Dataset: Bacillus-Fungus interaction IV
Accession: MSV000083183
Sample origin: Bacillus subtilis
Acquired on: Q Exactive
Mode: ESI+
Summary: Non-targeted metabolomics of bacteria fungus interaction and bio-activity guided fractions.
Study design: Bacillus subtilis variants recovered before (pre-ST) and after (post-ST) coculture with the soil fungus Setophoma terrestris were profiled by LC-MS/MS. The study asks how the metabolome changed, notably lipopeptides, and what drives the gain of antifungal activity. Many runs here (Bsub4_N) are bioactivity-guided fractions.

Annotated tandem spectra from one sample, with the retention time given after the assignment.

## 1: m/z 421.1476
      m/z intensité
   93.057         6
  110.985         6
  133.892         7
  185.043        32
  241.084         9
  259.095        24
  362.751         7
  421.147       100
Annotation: Composition C19H26NaO9+; not identified further. (p = 0.93). tR 3.3 min.
Chance of each structure for C19H26O9 [M+Na]+: 0.14 COc1cc2c(cc1C(=O)OC1OC(CO)C(O)C(O)C1O)CCC(C)(C)O2; 0.08 COc1cc(C=CC(=O)CC2OC(CO)C(O)C(O)C2O)cc(OC)c1OC; 0.78 something else
Peak assignments: 421.147 C19H26NaO9+ (precursor); 259.095 C13H16NaO4+ loss of C6H10O5; 241.084 C13H14NaO3+ loss of C6H12O6; 185.043 C6H10NaO5+

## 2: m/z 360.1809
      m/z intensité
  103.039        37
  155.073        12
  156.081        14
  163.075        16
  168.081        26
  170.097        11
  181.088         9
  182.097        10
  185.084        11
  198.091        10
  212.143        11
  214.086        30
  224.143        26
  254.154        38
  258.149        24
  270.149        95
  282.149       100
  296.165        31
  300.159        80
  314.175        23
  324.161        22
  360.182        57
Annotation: Ion C20H26NO5+, likely [M+H]+ of C20H25NO5; structure open. (p = 0.98). tR 3.8 min.
Peak assignments: 360.182 C20H26NO5+ (precursor); 324.161 C20H22NO3+ loss of 2 H2O; 314.175 C19H24NO3+ loss of CH2O2; 300.159 C18H22NO3+ loss of C2H4O2; 296.165 C19H22NO2+ loss of CH2O2 + H2O; 282.149 C18H20NO2+ loss of C2H6O3; 270.149 C17H20NO2+ loss of C3H6O3; 258.149 C16H20NO2+ loss of C4H6O3; 254.154 C17H20NO+ loss of C3H6O4; 224.143 C16H18N+ loss of C4H8O5; 214.086 C13H12NO2+ loss of C7H14O3; 212.143 C15H18N+ loss of C5H8O5; 198.091 C13H12NO+ loss of C7H14O4; 185.084 C12H11NO+•; 182.097 C13H12N+ loss of C7H14O5; 170.097 C12H12N+ loss of C8H14O5; 168.081 C12H10N+ loss of C8H16O5; 163.075 C10H11O2+ loss of C10H15NO3; 156.081 C11H10N+; 155.073 C11H9N+•; 103.039 C4H7O3+

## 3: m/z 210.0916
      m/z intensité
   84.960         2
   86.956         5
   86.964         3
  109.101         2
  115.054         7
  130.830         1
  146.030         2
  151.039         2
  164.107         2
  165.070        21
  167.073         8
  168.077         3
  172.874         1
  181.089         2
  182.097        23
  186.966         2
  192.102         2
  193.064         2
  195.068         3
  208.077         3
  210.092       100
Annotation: Composition C14H12NO+; not identified further. (p = 1.00). tR 3.2 min.
Peak assignments: 210.092 C14H12NO+ (precursor); 195.068 C13H9NO+•; 193.064 C14H9O+ loss of NH3; 182.097 C13H12N+ loss of CO; 167.073 C12H9N+•; 165.070 C13H9+ loss of CH3NO; 115.054 C9H7+ loss of C5H5NO

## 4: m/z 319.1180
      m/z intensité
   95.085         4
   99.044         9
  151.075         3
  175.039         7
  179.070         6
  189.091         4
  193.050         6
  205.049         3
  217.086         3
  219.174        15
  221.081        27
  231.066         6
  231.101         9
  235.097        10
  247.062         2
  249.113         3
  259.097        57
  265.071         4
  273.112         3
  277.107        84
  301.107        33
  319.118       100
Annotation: Ion C17H19O6+, likely [M+H]+ of C17H18O6; structure open. (p = 0.94). tR 3.4 min.
Peak assignments: 319.118 C17H19O6+ (precursor); 301.107 C17H17O5+ loss of H2O; 277.107 C15H17O5+ loss of C2H2O; 265.071 C13H13O6+ loss of C4H6; 259.097 C15H15O4+ loss of C2H4O2; 235.097 C13H15O4+ loss of C4H4O2; 231.101 C14H15O3+ loss of C3H4O3; 231.066 C13H11O4+ loss of C4H8O2; 221.081 C12H13O4+ loss of C5H6O2; 193.050 C10H9O4+ loss of C7H10O2; 189.091 C12H13O2+ loss of C5H6O4; 179.070 C10H11O3+ loss of C7H8O3; 175.039 C10H7O3+ loss of C7H12O3; 151.075 C9H11O2+ loss of C8H8O4; 99.044 C5H7O2+; 95.085 C7H11+

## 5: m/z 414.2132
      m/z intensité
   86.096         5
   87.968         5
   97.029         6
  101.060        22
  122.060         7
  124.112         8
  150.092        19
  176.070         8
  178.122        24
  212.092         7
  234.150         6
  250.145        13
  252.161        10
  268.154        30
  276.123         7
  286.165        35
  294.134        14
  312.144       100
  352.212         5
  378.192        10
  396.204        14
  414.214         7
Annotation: Best ion formula, uncertain: C20H32NO8+. (p = 0.81). tR 3.2 min.
Peak assignments: 414.214 C20H32NO8+ (precursor); 396.204 C20H30NO7+ loss of H2O; 378.192 C20H28NO6+ loss of 2 H2O; 352.212 C19H30NO5+ loss of CH2O3; 312.144 C15H22NO6+ loss of C5H10O2; 294.134 C15H20NO5+ loss of C5H12O3; 286.165 C14H24NO5+ loss of C6H8O3; 268.154 C14H22NO4+ loss of C6H10O4; 252.161 C14H22NO3+ loss of C6H10O5; 250.145 C14H20NO3+ loss of C6H12O5; 234.150 C14H20NO2+ loss of C6H12O6; 212.092 C10H14NO4+; 178.122 C11H16NO+; 176.070 C10H10NO2+; 150.092 C9H12NO+; 124.112 C8H14N+; 122.060 C7H8NO+; 101.060 C5H9O2+; 97.029 C5H5O2+; 86.096 C5H12N+

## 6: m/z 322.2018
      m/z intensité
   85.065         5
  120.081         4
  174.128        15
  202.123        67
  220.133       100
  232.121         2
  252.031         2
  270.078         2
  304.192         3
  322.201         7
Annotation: Ion C18H28NO4+, likely [M+H]+ of C18H27NO4; structure open. (p = 0.96). tR 3.8 min.
Peak assignments: 322.201 C18H28NO4+ (precursor); 220.133 C13H18NO2+ loss of C5H10O2; 202.123 C13H16NO+ loss of C5H12O3; 174.128 C12H16N+ loss of C6H12O4; 85.065 C5H9O+

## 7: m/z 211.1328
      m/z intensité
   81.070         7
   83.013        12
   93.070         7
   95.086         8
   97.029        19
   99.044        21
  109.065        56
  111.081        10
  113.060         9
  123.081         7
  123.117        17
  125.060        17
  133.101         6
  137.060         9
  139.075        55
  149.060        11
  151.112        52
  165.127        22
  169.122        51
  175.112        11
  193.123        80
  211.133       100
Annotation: Ion C12H19O3+, likely [M+H]+ of C12H18O3; structure open. (p = 0.84). tR 3.6 min.
Chance of each structure for C12H18O3 [M+H]+: 0.05 2-acetyl-2-butylcyclohexane-1,4-dione, CCCCC1(C(C)=O)CC(=O)CCC1=O; 0.05 2-acetyl-3-butylcyclohexane-1,4-dione, CCCCC1C(=O)CCC(=O)C1C(C)=O; 0.90 something else
Peak assignments: 211.133 C12H19O3+ (precursor); 193.123 C12H17O2+ loss of H2O; 175.112 C12H15O+ loss of 2 H2O; 169.122 C10H17O2+ loss of C2H2O; 165.127 C11H17O+ loss of CH2O2; 151.112 C10H15O+ loss of C2H4O2; 149.060 C9H9O2+ loss of C3H10O; 139.075 C8H11O2+ loss of C4H8O; 137.060 C8H9O2+ loss of C4H10O; 133.101 C10H13+ loss of C2H6O3; 125.060 C7H9O2+ loss of C5H10O; 123.117 C9H15+ loss of C3H4O3; 123.081 C8H11O+ loss of C4H8O2; 113.060 C6H9O2+ loss of C6H10O; 111.081 C7H11O+ loss of C5H8O2; 109.065 C7H9O+ loss of C5H10O2; 99.044 C5H7O2+ loss of C7H12O; 97.029 C5H5O2+ loss of C7H14O; 95.086 C7H11+ loss of C5H8O3; 93.070 C7H9+ loss of C5H10O3; 83.013 C4H3O2+ loss of C8H16O; 81.070 C6H9+ loss of C6H10O3

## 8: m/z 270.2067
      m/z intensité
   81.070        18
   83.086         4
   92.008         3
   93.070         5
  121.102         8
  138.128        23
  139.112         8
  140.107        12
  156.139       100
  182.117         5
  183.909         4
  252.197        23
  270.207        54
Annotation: Ion C15H28NO3+, likely [M+H]+ of C15H27NO3; structure open. (p = 0.86). tR 3.5 min.
Peak assignments: 270.207 C15H28NO3+ (precursor); 252.197 C15H26NO2+ loss of H2O; 182.117 C10H16NO2+ loss of C5H12O; 156.139 C9H18NO+ loss of C6H10O2; 140.107 C8H14NO+ loss of C7H14O2; 139.112 C9H15O+ loss of C6H13NO2; 138.128 C9H16N+ loss of C6H12O3; 121.102 C9H13+ loss of C6H15NO3; 93.070 C7H9+ loss of C8H19NO3; 83.086 C6H11+ loss of C9H17NO3; 81.070 C6H9+ loss of C9H19NO3

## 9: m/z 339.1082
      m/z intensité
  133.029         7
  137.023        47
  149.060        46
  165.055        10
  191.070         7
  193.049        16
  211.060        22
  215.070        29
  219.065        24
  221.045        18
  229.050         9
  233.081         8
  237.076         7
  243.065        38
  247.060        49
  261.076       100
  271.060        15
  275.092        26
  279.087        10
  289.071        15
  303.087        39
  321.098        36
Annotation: Composition C16H19O8+; not identified further. (p = 1.00). tR 3.3 min.
Peak assignments: 321.098 C16H17O7+ loss of H2O; 303.087 C16H15O6+ loss of 2 H2O; 289.071 C15H13O6+ loss of CH6O2; 279.087 C14H15O6+ loss of C2H4O2; 275.092 C15H15O5+ loss of CH2O2 + H2O; 271.060 C15H11O5+ loss of CH8O3; 261.076 C14H13O5+ loss of C2H6O3; 247.060 C13H11O5+ loss of C3H8O3; 243.065 C14H11O4+ loss of C2H8O4; 237.076 C12H13O5+ loss of C4H6O3; 233.081 C13H13O4+ loss of C3H6O4; 229.050 C13H9O4+ loss of C3H10O4; 221.045 C11H9O5+ loss of C5H10O3; 219.065 C12H11O4+ loss of C4H8O4; 215.070 C13H11O3+ loss of C3H8O5; 211.060 C10H11O5+ loss of C6H8O3; 193.049 C10H9O4+ loss of C6H10O4; 191.070 C11H11O3+ loss of C5H8O5; 165.055 C9H9O3+ loss of C7H10O5; 149.060 C9H9O2+ loss of C7H10O6; 137.023 C7H5O3+; 133.029 C8H5O2+

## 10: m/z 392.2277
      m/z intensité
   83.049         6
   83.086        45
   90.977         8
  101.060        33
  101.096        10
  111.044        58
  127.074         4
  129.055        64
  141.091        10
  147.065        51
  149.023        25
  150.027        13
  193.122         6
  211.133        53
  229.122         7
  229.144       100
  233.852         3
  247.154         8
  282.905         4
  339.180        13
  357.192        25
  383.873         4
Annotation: Ion C18H34NO8+, likely [M+NH4]+ of C18H30O8; structure open. (p = 0.99). tR 3.9 min.
Chance of each structure for C18H30O8 [M+NH4]+: 0.16 6-[6-(5-carboxypentanoyloxy)hexoxy]-6-oxohexanoic acid, O=C(O)CCCCC(=O)OCCCCCCOC(=O)CCCCC(=O)O; 0.04 6-[4-(5-carboxypentanoyloxy)hexoxy]-6-oxohexanoic acid, CCC(CCCOC(=O)CCCCC(=O)O)OC(=O)CCCCC(=O)O; 0.04 CC(CCCOC(=O)CCCCC(=O)O)COC(=O)CCCCC(=O)O; 0.04 6-[5-(5-carboxypentanoyloxy)hexoxy]-6-oxohexanoic acid, CC(CCCCOC(=O)CCCCC(=O)O)OC(=O)CCCCC(=O)O; 0.03 CC(CCOC(=O)CCCCC(=O)O)CCOC(=O)CCCCC(=O)O; 0.69 something else
Peak assignments: 357.192 C18H29O7+ loss of H2O + NH3; 339.180 C18H27O6+ loss of 2 H2O + NH3; 247.154 C12H23O5+ loss of C6H11NO3; 229.144 C12H21O4+ loss of C6H13NO4; 229.122 C15H17O2+ loss of C3H17NO6; 211.133 C12H19O3+ loss of C6H15NO5; 193.122 C12H17O2+ loss of C6H17NO6; 149.023 C8H5O3+; 147.065 C6H11O4+; 141.091 C8H13O2+; 129.055 C6H9O3+; 111.044 C6H7O2+; 101.096 C6H13O+; 101.060 C5H9O2+; 83.086 C6H11+; 83.049 C5H7O+

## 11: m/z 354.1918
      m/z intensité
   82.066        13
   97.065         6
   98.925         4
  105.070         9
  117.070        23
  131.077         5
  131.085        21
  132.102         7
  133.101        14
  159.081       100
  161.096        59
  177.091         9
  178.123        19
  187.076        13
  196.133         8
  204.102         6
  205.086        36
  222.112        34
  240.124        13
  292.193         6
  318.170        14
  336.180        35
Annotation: Ion C18H28NO6+, likely [M+H]+ of C18H27NO6; structure open. (p = 0.76). tR 3.2 min.
Peak assignments: 336.180 C18H26NO5+ loss of H2O; 318.170 C18H24NO4+ loss of 2 H2O; 240.124 C12H18NO4+ loss of C6H10O2; 222.112 C12H16NO3+ loss of C6H12O3; 205.086 C12H13O3+ loss of C6H15NO3; 204.102 C12H14NO2+ loss of C6H14O4; 196.133 C11H18NO2+ loss of C7H10O4; 187.076 C12H11O2+ loss of C6H17NO4; 178.123 C11H16NO+ loss of C7H12O5; 177.091 C11H13O2+ loss of C7H15NO4; 161.096 C11H13O+ loss of C7H15NO5; 159.081 C11H11O+ loss of C7H17NO5; 133.101 C10H13+; 132.102 C6H14NO2+; 131.085 C10H11+; 117.070 C9H9+; 105.070 C8H9+; 97.065 C6H9O+; 82.066 C5H8N+

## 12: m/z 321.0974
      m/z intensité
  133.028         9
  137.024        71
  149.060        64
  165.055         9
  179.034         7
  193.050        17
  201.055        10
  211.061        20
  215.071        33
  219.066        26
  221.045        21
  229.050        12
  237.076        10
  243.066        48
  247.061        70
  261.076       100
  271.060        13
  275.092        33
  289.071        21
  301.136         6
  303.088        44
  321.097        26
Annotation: Composition C16H17O7+; not identified further. (p = 1.00). tR 3.3 min.
Peak assignments: 321.097 C16H17O7+ (precursor); 303.088 C16H15O6+ loss of H2O; 289.071 C15H13O6+ loss of CH4O; 275.092 C15H15O5+ loss of CH2O2; 271.060 C15H11O5+ loss of CH6O2; 261.076 C14H13O5+ loss of C2H4O2; 247.061 C13H11O5+ loss of C3H6O2; 243.066 C14H11O4+ loss of C2H6O3; 237.076 C12H13O5+ loss of C4H4O2; 229.050 C13H9O4+ loss of C3H8O3; 221.045 C11H9O5+ loss of C5H8O2; 219.066 C12H11O4+ loss of C4H6O3; 215.071 C13H11O3+ loss of C3H6O4; 211.061 C10H11O5+ loss of C6H6O2; 201.055 C12H9O3+ loss of C4H8O4; 193.050 C10H9O4+ loss of C6H8O3; 179.034 C9H7O4+ loss of C7H10O3; 165.055 C9H9O3+ loss of C7H8O4; 149.060 C9H9O2+ loss of C7H8O5; 137.024 C7H5O3+ loss of C9H12O4; 133.028 C8H5O2+ loss of C8H12O5

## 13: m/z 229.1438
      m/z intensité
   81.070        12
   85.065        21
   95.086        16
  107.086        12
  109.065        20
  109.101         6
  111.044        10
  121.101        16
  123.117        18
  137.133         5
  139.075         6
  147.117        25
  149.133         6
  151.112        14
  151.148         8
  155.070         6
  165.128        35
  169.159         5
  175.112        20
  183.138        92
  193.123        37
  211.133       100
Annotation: Ion C12H21O4+, likely [M+H]+ of C12H20O4; structure open. (p = 0.98). tR 3.3 min.
Peak assignments: 211.133 C12H19O3+ loss of H2O; 193.123 C12H17O2+ loss of 2 H2O; 183.138 C11H19O2+ loss of CH2O2; 175.112 C12H15O+ loss of 3 H2O; 165.128 C11H17O+ loss of CH2O2 + H2O; 155.070 C8H11O3+ loss of C4H10O; 151.148 C11H19+ loss of CH2O4; 151.112 C10H15O+ loss of C2H6O3; 149.133 C11H17+ loss of CH4O4; 147.117 C11H15+ loss of CH6O4; 139.075 C8H11O2+ loss of C4H10O2; 137.133 C10H17+ loss of C2H4O4; 123.117 C9H15+ loss of C3H6O4; 121.101 C9H13+ loss of C3H8O4; 111.044 C6H7O2+ loss of C6H14O2; 109.101 C8H13+ loss of C4H8O4; 109.065 C7H9O+ loss of C5H12O3; 107.086 C8H11+ loss of C4H10O4; 95.086 C7H11+ loss of C5H10O4; 85.065 C5H9O+ loss of C7H12O3; 81.070 C6H9+ loss of C6H12O4

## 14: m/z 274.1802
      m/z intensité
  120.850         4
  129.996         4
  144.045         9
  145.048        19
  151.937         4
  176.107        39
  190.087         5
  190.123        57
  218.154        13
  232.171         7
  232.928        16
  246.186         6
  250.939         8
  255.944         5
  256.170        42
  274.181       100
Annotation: Composition C17H24NO2+; not identified further. (p = 0.99). tR 3.7 min.
Peak assignments: 274.181 C17H24NO2+ (precursor); 256.170 C17H22NO+ loss of H2O; 246.186 C16H24NO+ loss of CO; 218.154 C14H20NO+ loss of C3H4O; 190.123 C12H16NO+ loss of C5H8O; 190.087 C11H12NO2+ loss of C6H12; 176.107 C11H14NO+ loss of C6H10O; 144.045 C9H6NO+ loss of C8H18O

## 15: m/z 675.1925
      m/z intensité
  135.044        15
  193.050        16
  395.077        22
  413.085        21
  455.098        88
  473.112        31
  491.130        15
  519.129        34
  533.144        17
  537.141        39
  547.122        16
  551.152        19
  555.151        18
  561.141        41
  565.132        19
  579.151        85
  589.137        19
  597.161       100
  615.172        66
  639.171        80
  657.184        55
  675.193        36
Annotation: Ion C32H35O16+, likely [M+H]+ of C32H34O16; structure open. (p = 0.99). tR 3.7 min.
Chance of each structure for C32H34O16 [M+H]+: 0.12 COC(=O)C1(C(O)C(C)CC(=O)O)CC(=O)c2c(ccc(-c3ccc(O)c4c3OC(C(=O)OC)(C(O)C(C)CC(=O)O)CC4=O)c2O)O1; 0.09 COC(=O)C1(C(O)C(C)CC(=O)O)CC(=O)c2c(ccc(-c3ccc4c(c3O)C(=O)CC(C(=O)OC)(C(O)C(C)CC(=O)O)O4)c2O)O1; 0.06 COC(=O)C12Oc3ccc(-c4ccc5c(c4O)C(=O)C4(O)C(O)CC(C)C(O)C4(C(=O)OC)O5)c(O)c3C(=O)C1(O)C(O)CC(C)C2O; 0.73 something else
Peak assignments: 675.193 C32H35O16+ (precursor); 657.184 C32H33O15+ loss of H2O; 639.171 C32H31O14+ loss of 2 H2O; 615.172 C30H31O14+ loss of C2H4O2; 597.161 C30H29O13+ loss of C2H6O3; 589.137 C31H25O12+ loss of CH10O4; 579.151 C30H27O12+ loss of C2H8O4; 561.141 C30H25O11+ loss of C2H10O5; 555.151 C28H27O12+ loss of C4H8O4; 547.122 C29H23O11+ loss of C3H12O5; 537.141 C28H25O11+ loss of C4H10O5; 533.144 C29H25O10+ loss of C3H10O6; 455.098 C23H19O10+; 395.077 C21H15O8+; 193.050 C10H9O4+; 135.044 C8H7O2+

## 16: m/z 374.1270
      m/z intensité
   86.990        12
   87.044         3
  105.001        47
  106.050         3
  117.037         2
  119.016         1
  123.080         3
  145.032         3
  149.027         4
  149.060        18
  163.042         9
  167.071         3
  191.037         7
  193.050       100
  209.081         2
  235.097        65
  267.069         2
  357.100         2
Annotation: Composition C16H24NO7S+; not identified further. (p = 0.99). tR 3.2 min.
Peak assignments: 235.097 C13H15O4+ loss of C3H9NO3S; 193.050 C10H9O4+ loss of C6H15NO3S; 191.037 C7H11O4S+ loss of C9H13NO3; 163.042 C6H11O3S+; 149.060 C9H9O2+; 105.001 C3H5O2S+; 86.990 C3H3OS+

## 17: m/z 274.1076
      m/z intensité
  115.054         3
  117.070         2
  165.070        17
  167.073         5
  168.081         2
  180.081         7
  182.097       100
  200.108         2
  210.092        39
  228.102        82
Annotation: Ion C15H16NO4+, likely [M+H]+ of C15H15NO4; structure open. (p = 0.97). tR 3.2 min.
Peak assignments: 228.102 C14H14NO2+ loss of CH2O2; 210.092 C14H12NO+ loss of CH2O2 + H2O; 182.097 C13H12N+ loss of C2H4O4; 180.081 C13H10N+ loss of C2H6O4; 165.070 C13H9+ loss of C2H7NO4

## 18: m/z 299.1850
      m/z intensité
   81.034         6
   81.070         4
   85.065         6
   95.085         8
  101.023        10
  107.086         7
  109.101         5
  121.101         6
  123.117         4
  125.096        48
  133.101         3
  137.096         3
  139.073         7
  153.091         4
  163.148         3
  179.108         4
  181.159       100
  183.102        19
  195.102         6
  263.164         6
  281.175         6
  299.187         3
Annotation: Composition C16H27O5+; not identified further. (p = 0.98). tR 3.6 min.
Peak assignments: 299.187 C16H27O5+ (precursor); 281.175 C16H25O4+ loss of H2O; 263.164 C16H23O3+ loss of 2 H2O; 195.102 C11H15O3+ loss of C5H12O2; 183.102 C10H15O3+ loss of C6H12O2; 181.159 C12H21O+ loss of C4H6O4; 125.096 C8H13O+ loss of C8H14O4; 121.101 C9H13+ loss of C7H14O5; 109.101 C8H13+ loss of C8H14O5; 107.086 C8H11+ loss of C8H16O5; 101.023 C4H5O3+ loss of C12H22O2; 95.085 C7H11+; 85.065 C5H9O+; 81.070 C6H9+; 81.034 C5H5O+

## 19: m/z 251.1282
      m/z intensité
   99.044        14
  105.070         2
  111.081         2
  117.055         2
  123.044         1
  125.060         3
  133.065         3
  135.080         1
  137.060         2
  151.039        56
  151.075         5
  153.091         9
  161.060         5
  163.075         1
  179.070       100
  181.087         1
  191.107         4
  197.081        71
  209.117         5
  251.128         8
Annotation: Ion C14H19O4+, likely [M+H]+ of C14H18O4; structure open. (p = 0.86). tR 3.3 min.
Peak assignments: 251.128 C14H19O4+ (precursor); 209.117 C12H17O3+ loss of C2H2O; 197.081 C10H13O4+ loss of C4H6; 179.070 C10H11O3+ loss of C4H8O; 161.060 C10H9O2+ loss of C4H10O2; 153.091 C9H13O2+ loss of C5H6O2; 151.075 C9H11O2+ loss of C5H8O2; 151.039 C8H7O3+ loss of C6H12O; 99.044 C5H7O2+ loss of C9H12O2

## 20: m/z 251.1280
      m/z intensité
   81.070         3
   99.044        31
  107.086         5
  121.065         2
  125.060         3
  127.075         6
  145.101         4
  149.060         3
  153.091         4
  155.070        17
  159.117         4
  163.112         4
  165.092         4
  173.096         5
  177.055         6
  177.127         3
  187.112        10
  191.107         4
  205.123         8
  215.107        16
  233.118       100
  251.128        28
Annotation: [M+H]+ of C14H18O4. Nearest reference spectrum Hydroxy-spiciferinone, C(C)C1(C)C(=O)C=C2C(C)=C(C)OCC2(O)C1=O; the fit is partial, so an isomer is as likely. tR 3.7 min.
Peak assignments: 251.128 C14H19O4+ (precursor); 233.118 C14H17O3+ loss of H2O; 215.107 C14H15O2+ loss of 2 H2O; 205.123 C13H17O2+ loss of CH2O2; 191.107 C12H15O2+ loss of C2H4O2; 187.112 C13H15O+ loss of CH2O2 + H2O; 177.127 C12H17O+ loss of C2H2O3; 177.055 C10H9O3+ loss of C4H10O; 173.096 C12H13O+ loss of C2H6O3; 165.092 C10H13O2+ loss of C4H6O2; 163.112 C11H15O+ loss of C3H4O3; 159.117 C12H15+ loss of C2H4O4; 155.070 C8H11O3+ loss of C6H8O; 153.091 C9H13O2+ loss of C5H6O2; 149.060 C9H9O2+ loss of C5H10O2; 145.101 C11H13+ loss of C3H6O4; 127.075 C7H11O2+ loss of C7H8O2; 125.060 C7H9O2+ loss of C7H10O2; 107.086 C8H11+ loss of C6H8O4; 99.044 C5H7O2+ loss of C9H12O2

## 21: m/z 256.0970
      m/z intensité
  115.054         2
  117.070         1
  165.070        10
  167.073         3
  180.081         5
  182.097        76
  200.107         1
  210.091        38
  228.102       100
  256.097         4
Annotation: Ion C15H14NO3+, likely [M+H]+ of C15H13NO3; structure open. (p = 0.80). tR 3.2 min.
Chance of each structure for C15H13NO3 [M+H]+: 0.31 O=Cc1ccc2n1C(Cc1ccccc1)C(=O)OC2; 0.69 something else
Peak assignments: 256.097 C15H14NO3+ (precursor); 228.102 C14H14NO2+ loss of CO; 210.091 C14H12NO+ loss of CH2O2; 182.097 C13H12N+ loss of C2H2O3; 180.081 C13H10N+ loss of C2H4O3; 165.070 C13H9+ loss of C2H5NO3

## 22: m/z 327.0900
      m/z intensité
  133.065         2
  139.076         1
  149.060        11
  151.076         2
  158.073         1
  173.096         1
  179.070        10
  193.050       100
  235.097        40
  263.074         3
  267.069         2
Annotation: Ion C15H19O6S+, likely [M+H]+ of C15H18O6S; structure open. (p = 0.96). tR 3.5 min.
Peak assignments: 235.097 C13H15O4+ loss of C2H4O2S; 193.050 C10H9O4+ loss of C5H10O2S; 179.070 C10H11O3+ loss of C5H8O3S; 149.060 C9H9O2+ loss of C6H10O4S

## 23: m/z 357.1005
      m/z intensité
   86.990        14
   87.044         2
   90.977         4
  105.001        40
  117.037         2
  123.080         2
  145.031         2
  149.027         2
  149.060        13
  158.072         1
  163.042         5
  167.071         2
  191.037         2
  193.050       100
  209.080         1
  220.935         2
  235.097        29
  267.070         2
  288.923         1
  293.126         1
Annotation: Ion C16H21O7S+, likely [M+H]+ of C16H20O7S; structure open. Class: Organooxygen compounds. (p = 0.97). tR 3.2 min.
Chance of each structure for C16H20O7S [M+H]+: 0.16 COc1cc(C(=O)O)cc(C)c1C(=O)CC(C)SCC(O)C(=O)O (in silico); 0.04 COc1cc(O)c(CCSCC(O)C(=O)O)c2c1C(=O)CC(C)O2; 0.80 something else
Peak assignments: 235.097 C13H15O4+ loss of C3H6O3S; 193.050 C10H9O4+ loss of C6H12O3S; 163.042 C6H11O3S+ loss of C10H10O4; 149.060 C9H9O2+; 105.001 C3H5O2S+; 86.990 C3H3OS+

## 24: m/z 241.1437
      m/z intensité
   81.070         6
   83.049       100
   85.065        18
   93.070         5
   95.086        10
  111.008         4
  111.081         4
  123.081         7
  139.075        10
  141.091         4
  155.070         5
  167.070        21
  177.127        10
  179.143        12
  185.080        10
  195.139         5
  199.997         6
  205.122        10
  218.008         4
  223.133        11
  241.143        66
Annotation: Ion C13H21O4+, likely [M+H]+ of C13H20O4; structure open. (p = 0.87). tR 3.7 min.
Peak assignments: 241.143 C13H21O4+ (precursor); 223.133 C13H19O3+ loss of H2O; 205.122 C13H17O2+ loss of 2 H2O; 195.139 C12H19O2+ loss of CH2O2; 185.080 C9H13O4+ loss of C4H8; 179.143 C12H19O+ loss of CH2O3; 177.127 C12H17O+ loss of CH2O2 + H2O; 167.070 C9H11O3+ loss of C4H10O; 155.070 C8H11O3+ loss of C5H10O; 139.075 C8H11O2+ loss of C5H10O2; 123.081 C8H11O+ loss of C5H10O3; 111.081 C7H11O+ loss of C6H10O3; 95.086 C7H11+ loss of C6H10O4; 93.070 C7H9+ loss of C6H12O4; 85.065 C5H9O+ loss of C8H12O3; 83.049 C5H7O+ loss of C8H14O3; 81.070 C6H9+ loss of C7H12O4
